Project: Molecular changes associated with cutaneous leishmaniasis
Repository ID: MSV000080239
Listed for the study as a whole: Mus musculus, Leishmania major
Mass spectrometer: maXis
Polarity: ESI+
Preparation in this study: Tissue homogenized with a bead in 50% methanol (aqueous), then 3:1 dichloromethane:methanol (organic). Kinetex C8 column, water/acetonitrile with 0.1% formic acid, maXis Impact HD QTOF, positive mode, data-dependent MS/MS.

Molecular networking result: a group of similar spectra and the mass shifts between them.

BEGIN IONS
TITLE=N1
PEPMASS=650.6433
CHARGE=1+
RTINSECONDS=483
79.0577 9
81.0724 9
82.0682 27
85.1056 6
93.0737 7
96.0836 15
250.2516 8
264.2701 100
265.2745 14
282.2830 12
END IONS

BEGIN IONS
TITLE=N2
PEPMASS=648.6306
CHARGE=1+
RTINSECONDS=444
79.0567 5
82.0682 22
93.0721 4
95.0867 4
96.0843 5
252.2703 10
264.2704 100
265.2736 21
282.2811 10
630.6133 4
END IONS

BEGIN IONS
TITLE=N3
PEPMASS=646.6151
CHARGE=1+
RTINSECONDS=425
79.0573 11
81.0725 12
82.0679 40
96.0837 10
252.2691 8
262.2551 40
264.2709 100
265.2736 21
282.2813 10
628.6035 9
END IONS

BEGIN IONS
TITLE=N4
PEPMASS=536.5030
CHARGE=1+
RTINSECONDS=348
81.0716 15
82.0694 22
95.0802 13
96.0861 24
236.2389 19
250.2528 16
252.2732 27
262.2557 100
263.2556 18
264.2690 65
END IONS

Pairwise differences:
N2 = N3 +H2 (2.0154)
N1 = N3 +H4 (4.0282)
N3 = N4 +C8H14 (110.1121)

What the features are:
N3: Cer 42:3;O2, C42H79NO3, [M+H]+; ceramide by its class-specific fragments.
N2: [M+H]+ of Cer 18:1;O2/24:1, C42H81NO3 (rule-based lipid annotation).
N1: Head-group and chain ions give ceramide: Cer 18:1;O2/24:0, C42H83NO3, [M+H]+. Double-bond positions are not determined.
N4: Lipid: Cer 34:2;O2 (C34H65NO3, [M+H]+). Sum composition; the individual chains are not resolved.
